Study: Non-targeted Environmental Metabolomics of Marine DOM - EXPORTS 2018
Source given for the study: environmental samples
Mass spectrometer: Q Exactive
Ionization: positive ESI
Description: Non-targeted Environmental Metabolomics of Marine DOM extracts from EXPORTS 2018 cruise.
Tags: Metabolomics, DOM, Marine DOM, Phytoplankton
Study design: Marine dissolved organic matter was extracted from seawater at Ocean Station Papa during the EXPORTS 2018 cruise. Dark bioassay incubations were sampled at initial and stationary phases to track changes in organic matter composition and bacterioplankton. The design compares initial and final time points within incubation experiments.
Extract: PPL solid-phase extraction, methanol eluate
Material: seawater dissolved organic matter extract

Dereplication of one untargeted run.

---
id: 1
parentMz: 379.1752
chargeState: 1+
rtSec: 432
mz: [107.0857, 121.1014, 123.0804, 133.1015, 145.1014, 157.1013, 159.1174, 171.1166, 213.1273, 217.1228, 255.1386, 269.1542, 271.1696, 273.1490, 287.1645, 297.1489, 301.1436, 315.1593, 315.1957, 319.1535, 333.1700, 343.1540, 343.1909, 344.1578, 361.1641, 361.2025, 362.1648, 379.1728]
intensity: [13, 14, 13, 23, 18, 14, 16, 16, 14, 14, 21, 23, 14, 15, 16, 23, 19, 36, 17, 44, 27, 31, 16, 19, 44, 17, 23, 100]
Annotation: No confident match or formula.

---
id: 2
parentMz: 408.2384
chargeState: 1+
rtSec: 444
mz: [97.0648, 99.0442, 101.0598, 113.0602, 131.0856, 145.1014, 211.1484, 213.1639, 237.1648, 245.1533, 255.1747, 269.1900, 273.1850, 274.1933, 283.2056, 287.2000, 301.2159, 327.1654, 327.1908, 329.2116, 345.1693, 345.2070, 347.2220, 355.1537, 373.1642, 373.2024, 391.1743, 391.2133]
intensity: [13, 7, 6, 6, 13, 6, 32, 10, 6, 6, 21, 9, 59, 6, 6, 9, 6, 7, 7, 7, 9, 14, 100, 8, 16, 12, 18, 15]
ion: ["C6H9O+", "C5H7O2+", "C5H9O2+", "C6H9O2+", "C10H11+", "C11H13+", "C16H19+", "C16H21+", null, "C16H21O2+", "C18H23O+", "C19H25O+", "C18H25O2+", null, "C20H27O+", "C19H27O2+", "C20H29O2+", null, null, "C21H29O3+ loss of CH5NO3", "C20H25O5+ loss of C2H9NO", "C21H29O4+ loss of CH5NO2", "C21H31O4+ loss of CH3NO2", null, null, "C22H29O5+ loss of H2O + NH3", null, null]
Annotation: Likely formula C22H30O6 ([M+NH4]+, ion C22H34NO6+). Estimated probability 0.97.

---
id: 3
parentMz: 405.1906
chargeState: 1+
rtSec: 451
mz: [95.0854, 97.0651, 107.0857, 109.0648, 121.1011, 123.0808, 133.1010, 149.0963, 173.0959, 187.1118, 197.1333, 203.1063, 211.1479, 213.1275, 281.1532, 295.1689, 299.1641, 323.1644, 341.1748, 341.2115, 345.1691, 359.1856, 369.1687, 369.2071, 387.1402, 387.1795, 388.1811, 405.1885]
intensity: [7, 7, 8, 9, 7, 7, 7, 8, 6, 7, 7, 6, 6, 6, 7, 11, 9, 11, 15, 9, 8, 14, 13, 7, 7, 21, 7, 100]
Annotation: No confident match or formula.

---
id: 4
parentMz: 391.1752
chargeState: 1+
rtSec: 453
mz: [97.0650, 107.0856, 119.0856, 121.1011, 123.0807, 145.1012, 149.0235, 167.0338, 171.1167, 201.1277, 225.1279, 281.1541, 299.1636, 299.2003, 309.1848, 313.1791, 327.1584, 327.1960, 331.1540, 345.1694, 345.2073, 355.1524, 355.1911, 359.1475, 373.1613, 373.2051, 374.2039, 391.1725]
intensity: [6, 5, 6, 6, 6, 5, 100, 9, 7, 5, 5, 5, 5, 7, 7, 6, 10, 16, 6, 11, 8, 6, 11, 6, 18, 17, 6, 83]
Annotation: No confident match or formula.

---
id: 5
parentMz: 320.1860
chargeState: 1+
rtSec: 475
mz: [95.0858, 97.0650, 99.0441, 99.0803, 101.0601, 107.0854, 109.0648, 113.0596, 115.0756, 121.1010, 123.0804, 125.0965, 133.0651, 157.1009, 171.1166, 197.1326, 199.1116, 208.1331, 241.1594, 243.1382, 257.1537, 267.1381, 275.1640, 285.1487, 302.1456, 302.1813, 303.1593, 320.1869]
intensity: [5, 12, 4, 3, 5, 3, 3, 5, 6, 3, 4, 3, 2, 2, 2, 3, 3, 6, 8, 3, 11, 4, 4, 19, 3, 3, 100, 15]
ion: ["C7H11+", "C6H9O+", null, null, "C5H9O2+", null, null, "C6H9O2+", "C6H11O2+", null, null, null, null, null, null, null, null, "C12H18NO2+", "C17H21O+ loss of CH5NO3", null, "C17H21O2+ loss of CH5NO2", null, null, "C18H21O3+ loss of H2O + NH3", null, null, "C18H23O4+ loss of NH3", "C18H26NO4+ precursor"]
Annotation: Likely formula C18H22O4 ([M+NH4]+, ion C18H26NO4+). Estimated probability 0.96.

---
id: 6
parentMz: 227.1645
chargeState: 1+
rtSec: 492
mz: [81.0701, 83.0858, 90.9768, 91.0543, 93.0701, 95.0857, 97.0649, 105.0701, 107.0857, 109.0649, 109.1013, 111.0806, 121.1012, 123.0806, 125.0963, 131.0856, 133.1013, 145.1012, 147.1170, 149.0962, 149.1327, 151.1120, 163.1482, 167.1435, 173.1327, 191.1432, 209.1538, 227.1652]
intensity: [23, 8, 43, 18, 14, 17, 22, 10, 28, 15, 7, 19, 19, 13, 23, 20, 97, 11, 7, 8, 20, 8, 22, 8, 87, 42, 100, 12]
ion: ["C6H9+", "C6H11+", null, "C7H7+", "C7H9+", "C7H11+", "C6H9O+", "C8H9+", "C8H11+", "C7H9O+", "C8H13+", "C7H11O+", "C9H13+", null, "C8H13O+", "C10H11+ loss of C3H12O3", "C10H13+ loss of C3H10O3", "C11H13+ loss of C2H10O3", "C11H15+ loss of C2H8O3", "C10H13O+ loss of C3H10O2", "C11H17+ loss of C2H6O3", "C10H15O+ loss of C3H8O2", "C12H19+ loss of CH2O2 + H2O", "C11H19O+ loss of C2H4O2", "C13H17+ loss of 3 H2O", "C13H19O+ loss of 2 H2O", "C13H21O2+ loss of H2O", "C13H23O3+ precursor"]
Annotation: Ion formula C13H23O3+; adduct and structure open. Estimated probability 1.00.

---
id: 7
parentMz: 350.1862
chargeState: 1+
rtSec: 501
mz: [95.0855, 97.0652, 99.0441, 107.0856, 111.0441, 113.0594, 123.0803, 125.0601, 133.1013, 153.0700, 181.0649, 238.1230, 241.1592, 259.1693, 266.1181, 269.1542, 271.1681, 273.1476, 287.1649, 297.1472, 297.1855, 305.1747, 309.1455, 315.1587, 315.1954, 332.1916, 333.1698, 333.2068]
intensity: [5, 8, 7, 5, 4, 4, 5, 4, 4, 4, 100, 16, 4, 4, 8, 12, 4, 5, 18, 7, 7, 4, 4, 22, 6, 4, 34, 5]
ion: ["C7H11+", "C6H9O+", "C5H7O2+", "C8H11+", "C6H7O2+", "C6H9O2+", null, null, null, null, "C13H9O+", "C16H16NO+", "C17H21O+", null, "C17H16NO2+ loss of C4H8N2", "C18H21O2+ loss of C3H3N3", null, null, null, null, null, null, null, null, null, null, null, null]
Annotation: Likely formula C21H23N3O2 ([M+H]+, ion C21H24N3O2+). Estimated probability 0.95.

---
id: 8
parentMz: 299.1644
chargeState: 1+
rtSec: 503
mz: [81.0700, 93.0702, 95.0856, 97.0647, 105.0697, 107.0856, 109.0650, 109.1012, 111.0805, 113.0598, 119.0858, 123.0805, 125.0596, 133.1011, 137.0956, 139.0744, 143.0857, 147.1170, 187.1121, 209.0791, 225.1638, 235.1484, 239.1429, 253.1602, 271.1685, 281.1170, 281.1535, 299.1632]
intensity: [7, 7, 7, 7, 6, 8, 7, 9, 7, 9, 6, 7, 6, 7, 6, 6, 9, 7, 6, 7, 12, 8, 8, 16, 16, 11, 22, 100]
ion: ["C6H9+", "C7H9+", "C7H11+", "C6H9O+", "C8H9+", "C8H11+", "C7H9O+", "C8H13+", "C7H11O+", "C6H9O2+", "C9H11+", null, "C7H9O2+", "C10H13+", "C9H13O+", null, "C11H11+", "C11H15+", "C13H15O+", null, "C17H21+ loss of C2H2O3", "C18H19+ loss of CH2O2 + H2O", "C17H19O+ loss of C2H4O2", null, "C18H23O2+ loss of CO", null, "C19H21O2+ loss of H2O", "C19H23O3+ precursor"]
Annotation: Ion formula C19H23O3+; adduct and structure open. Possibly formed in the source. Estimated probability 0.93.

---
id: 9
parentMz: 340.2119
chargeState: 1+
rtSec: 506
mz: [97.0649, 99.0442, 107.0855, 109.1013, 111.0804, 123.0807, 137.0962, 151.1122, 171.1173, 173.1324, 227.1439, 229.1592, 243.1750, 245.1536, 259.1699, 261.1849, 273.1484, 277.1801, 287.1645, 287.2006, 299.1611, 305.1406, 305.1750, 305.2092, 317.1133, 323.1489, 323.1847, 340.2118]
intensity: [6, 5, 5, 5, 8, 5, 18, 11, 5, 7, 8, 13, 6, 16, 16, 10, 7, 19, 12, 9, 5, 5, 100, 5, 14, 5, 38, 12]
ion: ["C6H9O+", "C5H7O2+", "C8H11+", "C8H13+", "C7H11O+", null, "C9H13O+", "C10H15O+", "C13H15+", "C13H17+", "C16H19O+", "C16H21O+", "C17H23O+ loss of CH7NO4", "C16H21O2+ loss of C2H9NO3", "C17H23O2+ loss of CH7NO3", "C17H25O2+ loss of CH5NO3", "C17H21O3+ loss of CH9NO2", "C17H25O3+ loss of CH5NO2", "C18H23O3+ loss of 2 H2O + NH3", null, null, null, "C18H25O4+ loss of H2O + NH3", null, null, null, "C18H27O5+ loss of NH3", "C18H30NO5+ precursor"]
Annotation: Likely formula C18H26O5 ([M+NH4]+, ion C18H30NO5+). Estimated probability 0.97.

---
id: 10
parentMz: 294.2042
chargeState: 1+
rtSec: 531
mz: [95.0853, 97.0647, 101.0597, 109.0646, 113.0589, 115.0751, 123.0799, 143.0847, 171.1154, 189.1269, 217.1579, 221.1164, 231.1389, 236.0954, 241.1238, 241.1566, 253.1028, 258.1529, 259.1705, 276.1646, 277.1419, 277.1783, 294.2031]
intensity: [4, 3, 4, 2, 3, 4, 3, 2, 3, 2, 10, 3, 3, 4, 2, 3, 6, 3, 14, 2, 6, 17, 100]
ion: ["C7H11+", "C6H9O+", "C5H9O2+", "C7H9O+", "C6H9O2+", "C6H11O2+", null, "C11H11+", null, "C13H17O+", "C15H21O+ loss of H8NNaO2", null, null, null, null, null, null, null, null, null, null, "C15H26NaO3+ loss of NH3", "C15H29NNaO3+ precursor"]
Annotation: Likely formula C15H29NO3 ([M+Na]+, ion C15H29NNaO3+). Another ion of the same compound would help confirm this. Estimated probability 0.92.

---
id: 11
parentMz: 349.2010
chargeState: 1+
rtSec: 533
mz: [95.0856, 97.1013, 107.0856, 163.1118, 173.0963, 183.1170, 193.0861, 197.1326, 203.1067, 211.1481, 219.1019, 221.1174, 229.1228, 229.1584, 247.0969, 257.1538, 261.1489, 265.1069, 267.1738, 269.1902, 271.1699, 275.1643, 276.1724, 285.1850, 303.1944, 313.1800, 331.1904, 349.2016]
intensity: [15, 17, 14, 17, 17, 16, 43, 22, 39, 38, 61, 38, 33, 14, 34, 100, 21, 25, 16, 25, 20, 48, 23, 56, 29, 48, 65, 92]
ion: ["C7H11+", "C7H13+", "C8H11+", "C11H15O+", "C12H13O+", "C14H15+", "C11H13O3+", "C15H17+", "C13H15O2+", "C16H19+", "C13H15O3+", "C13H17O3+", "C15H17O2+", "C16H21O+", "C14H15O4+", "C17H21O2+ loss of C3H8O3", "C16H21O3+ loss of C4H8O2", "C14H17O5+ loss of C6H12", "C19H23O+ loss of CH6O4", "C19H25O+ loss of CH4O4", "C18H23O2+ loss of C2H6O3", "C17H23O3+ loss of C3H6O2", "C17H24O3+•", "C19H25O2+ loss of CH2O2 + H2O", null, "C20H25O3+ loss of 2 H2O", "C20H27O4+ loss of H2O", "C20H29O5+ precursor"]
Annotation: Ion formula C20H29O5+; adduct and structure open. Estimated probability 1.00.

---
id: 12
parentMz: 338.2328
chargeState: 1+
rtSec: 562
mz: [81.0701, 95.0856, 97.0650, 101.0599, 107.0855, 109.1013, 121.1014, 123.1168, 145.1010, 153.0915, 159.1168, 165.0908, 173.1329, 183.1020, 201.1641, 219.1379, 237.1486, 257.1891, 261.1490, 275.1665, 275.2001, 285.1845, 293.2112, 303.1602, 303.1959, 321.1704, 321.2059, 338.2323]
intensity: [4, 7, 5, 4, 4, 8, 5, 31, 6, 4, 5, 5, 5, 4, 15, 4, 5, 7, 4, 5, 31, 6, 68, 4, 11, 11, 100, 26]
ion: ["C6H9+", "C7H11+", "C6H9O+", null, null, "C8H13+", "C9H13+", "C9H15+", "C11H13+", null, "C12H15+", "C10H13O2+", "C13H17+", null, "C15H21+", "C14H19O2+", "C14H21O3+", null, "C16H21O3+ loss of C3H11NO", null, "C18H27O2+ loss of CH5NO2", "C19H25O2+ loss of 2 H2O + NH3", "C18H29O3+ loss of CH3NO", null, "C19H27O3+ loss of H2O + NH3", null, "C19H29O4+ loss of NH3", "C19H32NO4+ precursor"]
Annotation: Likely formula C19H28O4 ([M+NH4]+, ion C19H32NO4+). Estimated probability 0.97.

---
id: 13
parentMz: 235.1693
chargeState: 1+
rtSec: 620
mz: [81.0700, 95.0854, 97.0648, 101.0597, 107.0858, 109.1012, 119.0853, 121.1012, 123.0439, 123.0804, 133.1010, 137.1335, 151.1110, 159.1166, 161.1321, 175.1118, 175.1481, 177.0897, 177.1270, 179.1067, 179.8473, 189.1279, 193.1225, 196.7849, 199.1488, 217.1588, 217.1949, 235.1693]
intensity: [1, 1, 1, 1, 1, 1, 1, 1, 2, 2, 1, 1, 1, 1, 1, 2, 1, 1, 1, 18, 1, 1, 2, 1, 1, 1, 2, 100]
ion: ["C6H9+", "C7H11+", "C6H9O+", "C5H9O2+", "C8H11+", null, "C9H11+", "C9H13+", "C7H7O2+", null, "C10H13+", null, "C10H15O+ loss of C5H8O", "C12H15+ loss of C3H8O2", "C12H17+ loss of C3H6O2", "C12H15O+ loss of C3H8O", "C13H19+ loss of C2H4O2", null, "C12H17O+ loss of C3H6O", "C11H15O2+ loss of C4H8", null, "C13H17O+ loss of C2H6O", "C12H17O2+ loss of C3H6", null, "C15H19+ loss of 2 H2O", "C15H21O+ loss of H2O", null, "C15H23O2+ precursor"]
Annotation: Ion formula C15H23O2+; adduct and structure open. Estimated probability 1.00.

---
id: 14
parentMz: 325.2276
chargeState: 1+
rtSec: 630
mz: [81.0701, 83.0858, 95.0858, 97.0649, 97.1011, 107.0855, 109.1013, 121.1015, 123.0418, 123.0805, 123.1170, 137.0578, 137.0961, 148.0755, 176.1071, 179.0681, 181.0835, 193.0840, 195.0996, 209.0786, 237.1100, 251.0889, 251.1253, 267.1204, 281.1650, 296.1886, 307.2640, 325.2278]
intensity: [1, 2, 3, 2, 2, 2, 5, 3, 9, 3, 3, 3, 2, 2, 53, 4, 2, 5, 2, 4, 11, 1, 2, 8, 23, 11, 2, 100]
ion: [null, "C6H11+", "C7H11+", null, null, null, "C8H13+", "C9H13+", null, null, "C9H15+", null, null, null, "C11H14NO+", null, null, null, null, null, null, null, null, null, "C18H21N2O+ loss of C3H8", "C19H24N2O+•", null, "C21H29N2O+ precursor"]
Annotation: Ion formula C21H29N2O+; adduct and structure open. Likely class: Benzene and substituted derivatives. Estimated probability 1.00.

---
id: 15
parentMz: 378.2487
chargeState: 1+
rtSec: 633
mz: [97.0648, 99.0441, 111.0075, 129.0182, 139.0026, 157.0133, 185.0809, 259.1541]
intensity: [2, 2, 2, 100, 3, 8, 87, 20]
ion: [null, null, "C5H3O3+", "C5H5O4+", null, "C6H5O5+", "C9H13O4+", "C13H23O5+"]
Annotation: C18H32O7, seen as [M+NH4]+. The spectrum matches Tributyl citrate, CCCCOC(=O)CC(O)(CC(=O)OCCCC)C(=O)OCCCC (MSI level 2). Class: Organic acids and derivatives / Carboxylic acids and derivatives.

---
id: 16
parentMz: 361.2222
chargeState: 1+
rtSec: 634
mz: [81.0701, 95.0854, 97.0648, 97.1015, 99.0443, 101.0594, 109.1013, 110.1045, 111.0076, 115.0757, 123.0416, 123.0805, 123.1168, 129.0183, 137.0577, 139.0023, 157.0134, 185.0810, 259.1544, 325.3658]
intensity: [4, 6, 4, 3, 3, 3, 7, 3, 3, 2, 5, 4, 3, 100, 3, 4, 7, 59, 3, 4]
ion: [null, "C7H11+", null, null, null, null, "C8H13+", null, null, null, null, null, null, "C5H5O4+", null, null, "C6H5O5+", "C9H13O4+", null, null]
Annotation: Tributyl citrate, CCCCOC(=O)CC(O)(CC(=O)OCCCC)C(=O)OCCCC or a close isomer (C18H32O7, [M+H]+). Estimated probability 0.96.
Possible structures for C18H32O7 [M+H]+ (probability): Tributyl citrate, CCCCOC(=O)CC(O)(CC(=O)OCCCC)C(=O)OCCCC (0.28) | tris(2-methylpropyl) 2-hydroxypropane-1,2,3-tricarboxylate, CC(C)COC(=O)CC(O)(CC(=O)OCC(C)C)C(=O)OCC(C)C (0.04) | none of these (0.68)

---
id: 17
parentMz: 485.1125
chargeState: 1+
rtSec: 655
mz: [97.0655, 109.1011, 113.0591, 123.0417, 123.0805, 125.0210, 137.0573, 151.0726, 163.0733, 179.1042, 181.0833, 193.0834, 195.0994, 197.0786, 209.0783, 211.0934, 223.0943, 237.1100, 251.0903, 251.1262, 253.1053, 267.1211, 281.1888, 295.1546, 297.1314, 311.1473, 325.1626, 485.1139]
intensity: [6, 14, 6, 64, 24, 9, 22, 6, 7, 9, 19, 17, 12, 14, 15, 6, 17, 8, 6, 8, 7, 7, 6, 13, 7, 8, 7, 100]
ion: ["C6H9O+", "C8H13+", "C6H9O2+", null, null, null, null, null, null, null, null, null, null, "C8H12F3O2+", null, null, "C10H14F3O2+", null, "C14H16FOS+", null, null, null, null, null, "C19H21OS+", "C20H19F2N+•", null, "C23H21F3N2NaO3S+ precursor"]
Annotation: Ion formula C23H21F3N2NaO3S+; adduct and structure open. Another ion of the same compound would help confirm this. Estimated probability 0.92.

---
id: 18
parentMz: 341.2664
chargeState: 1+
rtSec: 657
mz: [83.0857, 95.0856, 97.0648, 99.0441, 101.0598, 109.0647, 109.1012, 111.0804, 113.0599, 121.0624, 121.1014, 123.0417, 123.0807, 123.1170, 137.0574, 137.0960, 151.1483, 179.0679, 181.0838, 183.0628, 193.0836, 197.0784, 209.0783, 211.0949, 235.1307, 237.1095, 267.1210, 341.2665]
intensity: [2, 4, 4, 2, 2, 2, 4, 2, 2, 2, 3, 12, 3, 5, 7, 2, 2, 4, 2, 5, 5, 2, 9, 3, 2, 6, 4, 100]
ion: ["C6H11+", "C7H11+", "C6H9O+", "C5H7O2+", "C5H9O2+", "C7H9O+", "C8H13+", "C7H11O+", "C6H9O2+", null, "C9H13+", null, null, "C9H15+", null, "C9H13O+", "C11H19+", null, null, null, null, null, null, null, null, null, null, "C18H38NaO4+ precursor"]
Annotation: Likely formula C18H38O4 ([M+Na]+, ion C18H38NaO4+). Likely class: Organooxygen compounds. Another ion of the same compound would help confirm this. Estimated probability 0.92.

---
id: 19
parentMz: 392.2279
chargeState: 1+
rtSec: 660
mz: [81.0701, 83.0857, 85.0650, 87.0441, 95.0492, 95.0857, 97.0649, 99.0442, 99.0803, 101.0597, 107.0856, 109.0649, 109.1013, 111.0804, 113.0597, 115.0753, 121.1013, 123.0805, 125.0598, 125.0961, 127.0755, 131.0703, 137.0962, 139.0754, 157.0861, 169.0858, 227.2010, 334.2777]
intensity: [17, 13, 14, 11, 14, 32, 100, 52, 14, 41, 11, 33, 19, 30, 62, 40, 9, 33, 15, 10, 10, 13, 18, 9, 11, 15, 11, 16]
ion: ["C6H9+", "C6H11+", "C5H9O+", "C4H7O2+", "C6H7O+", "C7H11+", "C6H9O+", "C5H7O2+", "C6H11O+", "C5H9O2+", "C8H11+", "C7H9O+", "C8H13+", "C7H11O+", "C6H9O2+", "C6H11O2+", "C9H13+", null, "C7H9O2+", "C8H13O+", "C7H11O2+", "C6H11O3+", "C9H13O+", "C8H11O2+", "C8H13O3+", "C9H13O3+", "C14H27O2+", null]
Annotation: Likely formula C18H30O8 ([M+NH4]+, ion C18H34NO8+). Estimated probability 0.94.
Possible structures for C18H30O8 [M+NH4]+ (probability): CC(OCC1CO1)C(OCC1CO1)C(OCC1CO1)C(C)OCC1CO1 (0.07) | C(OCC(COCC1CO1)C(COCC1CO1)COCC1CO1)C1CO1 (0.04) | none of these (0.89)

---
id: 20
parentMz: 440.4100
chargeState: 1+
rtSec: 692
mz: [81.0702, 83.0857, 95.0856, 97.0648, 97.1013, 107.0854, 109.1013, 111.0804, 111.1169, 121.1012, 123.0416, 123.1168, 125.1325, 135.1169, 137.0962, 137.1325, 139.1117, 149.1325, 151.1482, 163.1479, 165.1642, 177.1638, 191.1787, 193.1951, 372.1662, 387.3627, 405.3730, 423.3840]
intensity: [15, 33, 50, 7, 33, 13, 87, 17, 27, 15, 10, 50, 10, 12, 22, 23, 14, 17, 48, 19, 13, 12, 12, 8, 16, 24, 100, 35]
ion: ["C6H9+", "C6H11+", "C7H11+", "C6H9O+", "C7H13+", "C8H11+", "C8H13+", "C7H11O+", "C8H15+", "C9H13+", null, "C9H15+", "C9H17+", "C10H15+", "C9H13O+", "C10H17+", "C9H15O+", "C11H17+", "C11H19+", "C12H19+", "C12H21+", "C13H21+", "C14H23+", "C14H25+", null, "C27H47O+ loss of 2 H2O + NH3", "C27H49O2+ loss of H2O + NH3", "C27H51O3+ loss of NH3"]
Annotation: Ion formula C27H54NO3+; adduct and structure open. Estimated probability 0.98.
